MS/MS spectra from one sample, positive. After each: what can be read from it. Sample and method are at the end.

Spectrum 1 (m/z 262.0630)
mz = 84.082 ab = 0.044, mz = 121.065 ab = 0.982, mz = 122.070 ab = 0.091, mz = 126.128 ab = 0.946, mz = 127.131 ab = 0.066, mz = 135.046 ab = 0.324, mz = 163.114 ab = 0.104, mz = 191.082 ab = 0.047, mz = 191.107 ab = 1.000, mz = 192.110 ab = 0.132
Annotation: No annotation. RT = 5.1 min

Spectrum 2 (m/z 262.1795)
mz = 84.081 ab = 0.041 ion = C5H10N+ (C11H14O2 lost), mz = 90.977 ab = 0.095, mz = 121.065 ab = 0.660 ion = C8H9O+ (C8H15NO lost), mz = 122.068 ab = 0.047, mz = 126.128 ab = 0.564 ion = C8H16N+ (C8H8O2 lost), mz = 135.044 ab = 0.250 ion = C8H7O2+ (C8H17N lost), mz = 163.113 ab = 0.056, mz = 191.107 ab = 0.449 ion = C12H15O2+ (C4H9N lost), mz = 192.110 ab = 0.073, mz = 262.180 ab = 1.000 ion = C16H24NO2+ precursor
Annotation: Level 3: related to the [M+H]+ ion of Pyrovalerone, CCCC(C(=O)c1ccc(C)cc1)N1CCCC1, with +O (+15.9949 Da). 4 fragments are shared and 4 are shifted. That gives C16H23NO2 ([M+H]+). Reads as an extra oxygen (hydroxylated or oxidized form). Treat the relationship as a lead only. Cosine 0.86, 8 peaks. RT = 5.8 min

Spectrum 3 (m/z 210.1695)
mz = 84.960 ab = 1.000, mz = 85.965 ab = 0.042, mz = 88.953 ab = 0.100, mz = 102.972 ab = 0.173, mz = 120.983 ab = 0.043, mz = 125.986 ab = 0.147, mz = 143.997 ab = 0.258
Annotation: No confident match or formula. RT = 6.0 min

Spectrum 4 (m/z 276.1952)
mz = 84.082 ab = 0.065 ion = C5H10N+ (C12H16O2 lost), mz = 126.128 ab = 0.631 ion = C8H16N+ (C9H10O2 lost), mz = 135.080 ab = 0.704 ion = C9H11O+ (C8H15NO lost), mz = 136.085 ab = 0.059, mz = 149.060 ab = 0.260 ion = C9H9O2+ (C8H17N lost), mz = 157.051 ab = 0.073, mz = 177.128 ab = 0.072 ion = C12H17O+ (C5H9NO lost), mz = 205.123 ab = 0.459 ion = C13H17O2+ (C4H9N lost), mz = 206.129 ab = 0.044, mz = 276.196 ab = 1.000 ion = C17H26NO2+ precursor
Annotation: Likely formula C17H25NO2 ([M+H]+, ion C17H26NO2+). RT = 6.7 min.
Structure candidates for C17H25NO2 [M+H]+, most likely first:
CCCC(C(=O)c1ccc(OC)c(C)c1)N1CCCC1 (in silico): 0.11
CCCC(C(=O)c1ccc(OCC)cc1)N1CCCC1 (in silico): 0.03
none of these: 0.86

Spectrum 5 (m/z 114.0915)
mz = 69.046 ab = 0.032, mz = 69.071 ab = 0.066 ion = C5H9+ (CH3NO lost), mz = 71.030 ab = 0.151, mz = 72.029 ab = 0.031, mz = 72.082 ab = 0.046 ion = C4H10N+ (C2H2O lost), mz = 74.097 ab = 0.204, mz = 79.055 ab = 0.055 ion = C6H7+ (H2O + NH3 lost), mz = 80.035 ab = 0.047, mz = 96.081 ab = 0.052 ion = C6H10N+ (H2O lost), mz = 114.092 ab = 1.000 ion = C6H12NO+ precursor
Annotation: Likely formula C6H11NO ([M+H]+, ion C6H12NO+). RT = 6.8 min.
Structure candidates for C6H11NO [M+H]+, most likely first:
Caprolactam, OC1=NCCCCC1: 0.39
azepan-4-one, O=C1CCCNCC1: 0.03
2-Acetylpyrrolidine, CC(=O)C1CCCN1: 0.03
none of these: 0.55

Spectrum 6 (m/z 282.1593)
mz = 192.081 ab = 0.144 ion = C14H10N+ (C3H10N2O lost), mz = 194.096 ab = 0.755 ion = C14H12N+ (C3H8N2O lost), mz = 195.100 ab = 0.140, mz = 237.102 ab = 1.000 ion = C15H13N2O+ (C2H7N lost), mz = 238.106 ab = 0.202
Annotation: Likely formula C17H19N3O ([M+H]+, ion C17H20N3O+). Likely class: Benzazepines. RT = 7.6 min.
Structure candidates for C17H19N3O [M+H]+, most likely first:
CN(C)C1Cc2ccccc2N(C(N)=O)c2ccccc21 (in silico): 0.14
none of these: 0.86

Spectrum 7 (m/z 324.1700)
mz = 88.076 ab = 1.000 ion = C4H10NO+, mz = 89.080 ab = 0.044, mz = 192.084 ab = 0.066, mz = 194.097 ab = 0.520 ion = C14H12N+ (C5H10N2O2 lost), mz = 195.100 ab = 0.073, mz = 237.080 ab = 0.048, mz = 237.102 ab = 0.875 ion = C15H13N2O+ (C4H9NO lost), mz = 238.105 ab = 0.198
Annotation: Likely formula C19H21N3O2 ([M+H]+, ion C19H22N3O2+). RT = 7.6 min

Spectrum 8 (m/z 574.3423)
mz = 83.087 ab = 0.085 ion = C6H11+, mz = 87.045 ab = 0.075 ion = C4H7O2+, mz = 89.061 ab = 0.067 ion = C4H9O2+, mz = 99.045 ab = 0.146 ion = C5H7O2+, mz = 103.039 ab = 0.395 ion = C4H7O3+, mz = 130.986 ab = 0.042, mz = 155.107 ab = 1.000 ion = C9H15O2+, mz = 288.345 ab = 0.042, mz = 375.858 ab = 0.042, mz = 519.701 ab = 0.042
Annotation: Likely formula C25H48O13 ([M+NH4]+, ion C25H52NO13+). Likely class: Carboxylic acids and derivatives. RT = 7.7 min

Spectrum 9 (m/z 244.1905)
mz = 55.055 ab = 0.097 ion = C4H7+ (C9H19NO3 lost), mz = 81.071 ab = 0.236 ion = C6H9+ (C7H17NO3 lost), mz = 83.087 ab = 0.169 ion = C6H11+ (C7H15NO3 lost), mz = 95.087 ab = 0.093 ion = C7H11+ (C6H15NO3 lost), mz = 100.113 ab = 0.102 ion = C6H14N+ (C7H12O3 lost), mz = 107.087 ab = 0.111 ion = C8H11+ (C5H15NO3 lost), mz = 115.040 ab = 0.117 ion = C5H7O3+ (C8H19N lost), mz = 180.177 ab = 0.245, mz = 226.180 ab = 1.000 ion = C13H24NO2+ (H2O lost), mz = 227.185 ab = 0.137
Annotation: Likely formula C13H25NO3 ([M+H]+, ion C13H26NO3+). RT = 8.1 min.
Structure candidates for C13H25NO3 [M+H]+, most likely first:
CN(C)C(=O)CCCCCCCCCC(=O)O (in silico): 0.09
N-Undecanoylglycine, CCCCCCCCCCC(=O)NCC(=O)O: 0.04
12-formamidododecanoic acid, O=CNCCCCCCCCCCCC(=O)O: 0.04
12-(methylamino)-12-oxododecanoic acid, CNC(=O)CCCCCCCCCCC(=O)O: 0.03
none of these: 0.80

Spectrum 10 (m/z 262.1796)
mz = 84.082 ab = 0.031 ion = C5H10N+ (C11H14O2 lost), mz = 90.977 ab = 0.451, mz = 109.045 ab = 0.030, mz = 121.065 ab = 0.658 ion = C8H9O+ (C8H15NO lost), mz = 126.128 ab = 0.618 ion = C8H16N+ (C8H8O2 lost), mz = 135.046 ab = 0.250 ion = C8H7O2+ (C8H17N lost), mz = 163.114 ab = 0.042 ion = C11H15O+ (C5H9NO lost), mz = 191.107 ab = 0.489 ion = C12H15O2+ (C4H9N lost), mz = 192.112 ab = 0.036, mz = 262.180 ab = 1.000 ion = C16H24NO2+ precursor
Annotation: Likely formula C16H23NO2 ([M+H]+, ion C16H24NO2+). Likely class: Organooxygen compounds. RT = 8.2 min.
Structure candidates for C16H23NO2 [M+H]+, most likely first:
1-(4-methoxyphenyl)-2-pyrrolidin-1-ylpentan-1-one, CCCC(C(=O)c1ccc(OC)cc1)N1CCCC1: 0.41
CCCC(C(=O)c1cccc(OC)c1)N1CCCC1 (in silico): 0.03
none of these: 0.56

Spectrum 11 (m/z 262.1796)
mz = 90.977 ab = 0.528, mz = 101.061 ab = 0.041 ion = C5H9O2+ (C11H15N lost), mz = 121.067 ab = 0.646 ion = C8H9O+ (C8H15NO lost), mz = 122.070 ab = 0.044, mz = 126.128 ab = 0.561 ion = C8H16N+ (C8H8O2 lost), mz = 135.044 ab = 0.232 ion = C8H7O2+ (C8H17N lost), mz = 163.114 ab = 0.047 ion = C11H15O+ (C5H9NO lost), mz = 191.107 ab = 0.515 ion = C12H15O2+ (C4H9N lost), mz = 192.112 ab = 0.048, mz = 262.180 ab = 1.000 ion = C16H24NO2+ precursor
Annotation: Likely formula C16H23NO2 ([M+H]+, ion C16H24NO2+). Likely class: Organooxygen compounds. RT = 8.6 min.
Structure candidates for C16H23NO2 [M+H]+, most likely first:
1-(4-methoxyphenyl)-2-pyrrolidin-1-ylpentan-1-one, CCCC(C(=O)c1ccc(OC)cc1)N1CCCC1: 0.41
CCCC(C(=O)c1cccc(OC)c1)N1CCCC1 (in silico): 0.03
none of these: 0.56

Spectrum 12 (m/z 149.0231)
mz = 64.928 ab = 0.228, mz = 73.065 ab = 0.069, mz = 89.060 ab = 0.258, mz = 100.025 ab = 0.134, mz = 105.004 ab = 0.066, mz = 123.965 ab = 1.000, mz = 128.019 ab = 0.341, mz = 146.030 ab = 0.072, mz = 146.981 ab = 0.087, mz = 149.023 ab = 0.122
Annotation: No confident match or formula. RT = 8.8 min

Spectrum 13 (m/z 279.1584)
mz = 57.071 ab = 0.101 ion = C4H9+, mz = 84.961 ab = 0.107, mz = 149.023 ab = 1.000 ion = C8H5O3+ (C8H18O lost), mz = 150.028 ab = 0.075, mz = 216.954 ab = 0.073, mz = 234.965 ab = 0.109, mz = 239.090 ab = 0.187
Annotation: Likely formula C16H22O4 ([M+H]+, ion C16H23O4+). Likely class: Benzene and substituted derivatives. RT = 9.3 min.
Structure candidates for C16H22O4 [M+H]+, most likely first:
Dibutyl phthalate, CCCCOC(=O)c1ccccc1C(=O)OCCCC: 0.30
Diisobutyl phthalate, CC(C)COC(=O)c1ccccc1C(=O)OCC(C)C: 0.15
MEHP, CCCCC(CC)COC(=O)c1ccccc1C(=O)O: 0.03
none of these: 0.52

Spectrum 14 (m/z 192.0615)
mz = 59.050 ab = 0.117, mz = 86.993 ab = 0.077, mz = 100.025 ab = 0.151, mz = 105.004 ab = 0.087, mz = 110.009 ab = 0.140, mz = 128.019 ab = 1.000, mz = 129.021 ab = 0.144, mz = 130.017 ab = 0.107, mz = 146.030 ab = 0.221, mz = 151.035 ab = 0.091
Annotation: No confident match or formula. RT = 9.9 min

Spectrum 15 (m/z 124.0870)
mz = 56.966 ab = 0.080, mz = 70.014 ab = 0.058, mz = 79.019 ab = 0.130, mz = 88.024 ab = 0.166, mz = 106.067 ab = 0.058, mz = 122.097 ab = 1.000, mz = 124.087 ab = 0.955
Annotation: Unknown. RT = 9.9 min

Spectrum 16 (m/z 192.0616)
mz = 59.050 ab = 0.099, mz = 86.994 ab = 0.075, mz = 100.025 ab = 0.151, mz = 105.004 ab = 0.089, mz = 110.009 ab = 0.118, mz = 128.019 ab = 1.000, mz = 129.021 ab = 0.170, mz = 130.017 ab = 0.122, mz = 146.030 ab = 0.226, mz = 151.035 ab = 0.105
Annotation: Not annotated. RT = 10.4 min

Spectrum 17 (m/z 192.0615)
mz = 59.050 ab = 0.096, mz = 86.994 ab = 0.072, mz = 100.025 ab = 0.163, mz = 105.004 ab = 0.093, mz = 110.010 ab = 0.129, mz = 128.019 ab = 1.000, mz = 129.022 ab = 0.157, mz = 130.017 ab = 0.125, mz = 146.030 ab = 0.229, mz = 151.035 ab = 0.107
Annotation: Unassigned. RT = 10.6 min

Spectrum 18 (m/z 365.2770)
mz = 62.946 ab = 0.046, mz = 126.054 ab = 0.312, mz = 134.968 ab = 0.055, mz = 240.236 ab = 0.268, mz = 262.217 ab = 0.234, mz = 307.277 ab = 0.362 ion = C19H35N2O+ (H3NaO2 lost), mz = 365.277 ab = 1.000 ion = C19H38N2NaO3+ precursor
Annotation: [M+Na]+ of C19H38N2O3: Lauramidopropyl betaine, CCCCCCCCCCCC(=O)NCCC[N+](C)(C)CC(=O)[O-], or an isomer much like it. Likely class: Carboxylic acids and derivatives. RT = 10.6 min.
Structure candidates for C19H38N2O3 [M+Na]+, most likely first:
Lauramidopropyl betaine, CCCCCCCCCCCC(=O)NCCC[N+](C)(C)CC(=O)[O-]: 0.94
none of these: 0.06

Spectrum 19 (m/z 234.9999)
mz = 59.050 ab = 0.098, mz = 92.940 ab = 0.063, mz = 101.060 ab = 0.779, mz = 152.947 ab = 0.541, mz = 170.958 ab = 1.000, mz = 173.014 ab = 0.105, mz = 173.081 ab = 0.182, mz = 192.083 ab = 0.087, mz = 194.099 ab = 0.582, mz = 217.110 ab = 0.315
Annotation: No annotation. RT = 10.7 min

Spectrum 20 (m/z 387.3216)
mz = 70.066 ab = 0.692 ion = C4H8N+, mz = 115.087 ab = 1.000 ion = C5H11N2O+, mz = 116.072 ab = 0.225 ion = C5H10NO2+, mz = 116.091 ab = 0.060, mz = 351.306 ab = 0.064, mz = 369.312 ab = 0.151 ion = C21H41N2O3+ (H2O lost), mz = 387.322 ab = 0.155 ion = C21H43N2O4+ precursor
Annotation: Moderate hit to 3-hydroxyhexadecanoyl ornithine, CCCCCCCCCCCCCC(O)CC(=O)NC(CCCN)C(=O)O; C21H42N2O4 as [M+H]+. The formula is firmer than the structure. Chain, branch and double-bond positions are not determined. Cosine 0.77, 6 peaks. RT = 11.4 min

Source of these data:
Species named by the depositors: Law enforcement seizures, Powder
Study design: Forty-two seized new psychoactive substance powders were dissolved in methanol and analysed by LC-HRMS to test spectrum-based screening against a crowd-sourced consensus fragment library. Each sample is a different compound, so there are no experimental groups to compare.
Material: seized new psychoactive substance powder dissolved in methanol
Extract: methanol
Data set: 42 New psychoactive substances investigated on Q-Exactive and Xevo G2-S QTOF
